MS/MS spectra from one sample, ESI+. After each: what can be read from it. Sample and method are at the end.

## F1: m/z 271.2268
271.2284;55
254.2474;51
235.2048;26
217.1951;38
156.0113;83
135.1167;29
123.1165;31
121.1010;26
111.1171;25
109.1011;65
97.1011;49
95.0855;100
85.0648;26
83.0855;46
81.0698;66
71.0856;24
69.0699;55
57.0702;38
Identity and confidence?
Composition C16H31O3+; not identified further. RT 5.4 min.
Fragment ions: 271.2284 C16H31O3+ precursor; 235.2048 C16H27O+ loss of 2 H2O; 217.1951 C16H25+ loss of 3 H2O; 135.1167 C10H15+ loss of C6H16O3; 123.1165 C9H15+ loss of C7H16O3; 121.1010 C9H13+ loss of C7H18O3; 111.1171 C8H15+ loss of C8H16O3; 109.1011 C8H13+ loss of C8H18O3; 97.1011 C7H13+ loss of C9H18O3; 95.0855 C7H11+ loss of C9H20O3; 85.0648 C5H9O+ loss of C11H22O2; 83.0855 C6H11+ loss of C10H20O3; 81.0698 C6H9+ loss of C10H22O3; 71.0856 C5H11+; 69.0699 C5H9+; 57.0702 C4H9+

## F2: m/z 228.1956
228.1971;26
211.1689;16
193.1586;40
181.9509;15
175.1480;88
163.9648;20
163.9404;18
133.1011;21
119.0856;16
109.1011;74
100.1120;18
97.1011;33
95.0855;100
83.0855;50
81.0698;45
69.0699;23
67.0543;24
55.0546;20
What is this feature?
Composition C13H26NO2+; not identified further. Class: Fatty Acyls. RT 5.5 min.
Fragment ions: 228.1971 C13H26NO2+ precursor; 211.1689 C13H23O2+ loss of NH3; 193.1586 C13H21O+ loss of H2O + NH3; 175.1480 C13H19+ loss of 2 H2O + NH3; 133.1011 C10H13+ loss of C3H13NO2; 119.0856 C9H11+ loss of C4H15NO2; 109.1011 C8H13+ loss of C5H13NO2; 100.1120 C6H14N+ loss of C7H12O2; 97.1011 C7H13+ loss of C6H13NO2; 95.0855 C7H11+ loss of C6H15NO2; 83.0855 C6H11+ loss of C7H15NO2; 81.0698 C6H9+ loss of C7H17NO2; 69.0699 C5H9+ loss of C8H17NO2; 67.0543 C5H7+ loss of C8H19NO2; 55.0546 C4H7+ loss of C9H19NO2

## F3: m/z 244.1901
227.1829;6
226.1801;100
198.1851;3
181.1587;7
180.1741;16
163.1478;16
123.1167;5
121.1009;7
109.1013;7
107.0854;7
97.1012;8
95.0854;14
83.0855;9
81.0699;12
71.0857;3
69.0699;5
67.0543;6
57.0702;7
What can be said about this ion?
Likely formula C13H25NO3 ([M+H]+, ion C13H26NO3+). Class: Fatty Acyls. RT 5.5 min.
Possible structures for C13H25NO3 [M+H]+ (probability): 13-amino-13-oxotridecanoic acid, NC(=O)CCCCCCCCCCCC(=O)O (in silico) 0.21; none of these 0.79
Fragment ions: 226.1801 C13H24NO2+ loss of H2O; 181.1587 C12H21O+ loss of CH5NO2; 180.1741 C12H22N+ loss of CH2O2 + H2O; 163.1478 C12H19+ loss of CH7NO3; 123.1167 C9H15+ loss of C4H11NO3; 121.1009 C9H13+ loss of C4H13NO3; 109.1013 C8H13+ loss of C5H13NO3; 107.0854 C8H11+ loss of C5H15NO3; 97.1012 C7H13+ loss of C6H13NO3; 95.0854 C7H11+ loss of C6H15NO3; 83.0855 C6H11+ loss of C7H15NO3; 81.0699 C6H9+ loss of C7H17NO3; 69.0699 C5H9+ loss of C8H17NO3; 67.0543 C5H7+ loss of C8H19NO3; 57.0702 C4H9+ loss of C9H17NO3

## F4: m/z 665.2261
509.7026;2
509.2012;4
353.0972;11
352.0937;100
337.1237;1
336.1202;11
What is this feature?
No annotation. RT 5.5 min.

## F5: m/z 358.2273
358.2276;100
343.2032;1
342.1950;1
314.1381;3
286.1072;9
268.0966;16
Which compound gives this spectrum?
No confident match or formula. RT 5.8 min.

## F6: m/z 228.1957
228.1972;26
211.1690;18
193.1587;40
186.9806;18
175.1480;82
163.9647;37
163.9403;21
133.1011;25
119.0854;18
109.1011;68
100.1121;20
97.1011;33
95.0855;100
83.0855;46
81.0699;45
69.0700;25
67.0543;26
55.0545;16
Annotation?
Composition C13H26NO2+; not identified further. RT 5.8 min.
Fragment ions: 228.1972 C13H26NO2+ precursor; 211.1690 C13H23O2+ loss of NH3; 193.1587 C13H21O+ loss of H2O + NH3; 175.1480 C13H19+ loss of 2 H2O + NH3; 133.1011 C10H13+ loss of C3H13NO2; 119.0854 C9H11+ loss of C4H15NO2; 109.1011 C8H13+ loss of C5H13NO2; 100.1121 C6H14N+ loss of C7H12O2; 97.1011 C7H13+ loss of C6H13NO2; 95.0855 C7H11+ loss of C6H15NO2; 83.0855 C6H11+ loss of C7H15NO2; 81.0699 C6H9+ loss of C7H17NO2; 69.0700 C5H9+ loss of C8H17NO2; 67.0543 C5H7+ loss of C8H19NO2; 55.0545 C4H7+ loss of C9H19NO2

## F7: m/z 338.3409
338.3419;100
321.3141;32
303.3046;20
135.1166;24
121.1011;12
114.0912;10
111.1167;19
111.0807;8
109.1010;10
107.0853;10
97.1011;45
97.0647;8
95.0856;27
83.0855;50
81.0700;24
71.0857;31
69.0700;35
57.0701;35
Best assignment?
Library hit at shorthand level: FA 22:1 amide | C22H43NO | [M+H]+. Double-bond position and branching are not determined. Compound class: fatty acid amide. RT 6.3 min.
Fragment ions: 338.3419 C22H44NO+ precursor; 303.3046 C22H39+ loss of H2O + NH3; 135.1166 C10H15+; 121.1011 C9H13+; 114.0912 C6H12NO+; 111.1167 C8H15+; 111.0807 C7H11O+; 109.1010 C8H13+; 107.0853 C8H11+; 97.1011 C7H13+; 97.0647 C6H9O+; 95.0856 C7H11+; 83.0855 C6H11+; 81.0700 C6H9+; 71.0857 C5H11+; 69.0700 C5H9+; 57.0701 C4H9+

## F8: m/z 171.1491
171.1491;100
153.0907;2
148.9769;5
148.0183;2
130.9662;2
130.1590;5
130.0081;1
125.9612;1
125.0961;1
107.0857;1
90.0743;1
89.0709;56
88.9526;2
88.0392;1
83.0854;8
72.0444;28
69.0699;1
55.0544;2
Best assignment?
Likely formula C9H18N2O ([M+H]+, ion C9H19N2O+). RT 6.3 min.
Possible structures for C9H18N2O [M+H]+ (probability): 3-Cyclohexyl-1,1-dimethylurea, CN(C)C(=O)NC1CCCCC1 0.49; none of these 0.51
Fragment ions: 171.1491 C9H19N2O+ precursor; 89.0709 C3H9N2O+ loss of C6H10; 83.0854 C6H11+ loss of C3H8N2O; 72.0444 C3H6NO+ loss of C6H13N

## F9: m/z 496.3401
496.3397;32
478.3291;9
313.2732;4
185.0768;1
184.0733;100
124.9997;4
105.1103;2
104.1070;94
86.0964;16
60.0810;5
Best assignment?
Level 3: LPC 16:0 | C24H50NO7P | [M+H]+. Branching and the place of the chain on the backbone are not determined. RT 6.4 min.
Fragment ions: 496.3397 C24H51NO7P+ precursor; 478.3291 C24H49NO6P+ loss of H2O; 184.0733 C5H15NO4P+; 124.9997 C2H6O4P+; 104.1070 C5H14NO+; 86.0964 C5H12N+; 60.0810 C3H10N+

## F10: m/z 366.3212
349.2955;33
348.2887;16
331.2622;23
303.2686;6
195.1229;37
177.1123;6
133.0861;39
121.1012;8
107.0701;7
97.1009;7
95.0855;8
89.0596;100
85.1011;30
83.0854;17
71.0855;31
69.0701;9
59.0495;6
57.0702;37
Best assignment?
Likely formula C19H40O5 ([M+NH4]+, ion C19H44NO5+). Class: Organooxygen compounds. RT 6.9 min.
Possible structures for C19H40O5 [M+NH4]+ (probability): 2-[2-[2-(2-undecoxyethoxy)ethoxy]ethoxy]ethanol, CCCCCCCCCCCOCCOCCOCCOCCO 0.50; 2-[2-[2-[2-(9-methyldecoxy)ethoxy]ethoxy]ethoxy]ethanol, CC(C)CCCCCCCCOCCOCCOCCOCCO 0.04; none of these 0.46
Fragment ions: 349.2955 C19H41O5+ loss of NH3; 195.1229 C8H19O5+ loss of C11H25N; 121.1012 C9H13+; 107.0701 C4H11O3+; 97.1009 C7H13+; 95.0855 C7H11+; 85.1011 C6H13+; 83.0854 C6H11+; 71.0855 C5H11+; 69.0701 C5H9+; 59.0495 C3H7O+; 57.0702 C4H9+

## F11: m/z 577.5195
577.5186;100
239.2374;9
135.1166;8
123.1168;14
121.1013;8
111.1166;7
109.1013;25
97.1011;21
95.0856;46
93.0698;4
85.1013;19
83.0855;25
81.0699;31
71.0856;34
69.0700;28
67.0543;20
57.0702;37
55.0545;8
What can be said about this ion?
Tentative composition C37H69O4+. RT 7.1 min.
Fragment ions: 577.5186 C37H69O4+ precursor; 239.2374 C16H31O+; 135.1166 C10H15+; 123.1168 C9H15+; 121.1013 C9H13+; 111.1166 C8H15+; 109.1013 C8H13+; 97.1011 C7H13+; 95.0856 C7H11+; 93.0698 C7H9+; 85.1013 C6H13+; 83.0855 C6H11+; 81.0699 C6H9+; 71.0856 C5H11+; 69.0700 C5H9+; 67.0543 C5H7+; 57.0702 C4H9+; 55.0545 C4H7+

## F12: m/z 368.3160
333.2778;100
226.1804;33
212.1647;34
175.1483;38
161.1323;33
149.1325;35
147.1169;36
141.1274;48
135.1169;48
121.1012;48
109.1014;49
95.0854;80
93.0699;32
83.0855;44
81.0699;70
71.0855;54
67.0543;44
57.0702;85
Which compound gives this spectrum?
Likely formula C22H41NO3 ([M+H]+, ion C22H42NO3+). RT 7.3 min.
Fragment ions: 333.2778 C22H37O2+ loss of H2O + NH3; 226.1804 C13H24NO2+ loss of C9H18O; 212.1647 C12H22NO2+ loss of C10H20O; 175.1483 C13H19+ loss of C9H23NO3; 161.1323 C12H17+; 149.1325 C11H17+; 147.1169 C11H15+; 141.1274 C9H17O+; 135.1169 C10H15+; 121.1012 C9H13+; 109.1014 C8H13+; 95.0854 C7H11+; 93.0699 C7H9+; 83.0855 C6H11+; 81.0699 C6H9+; 71.0855 C5H11+; 67.0543 C5H7+; 57.0702 C4H9+

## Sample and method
MS platform: Q Exactive
Method: C18 positive ESI Q Exactive Plus
Run type: standard
Title: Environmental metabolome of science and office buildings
Tags: built environment
Repository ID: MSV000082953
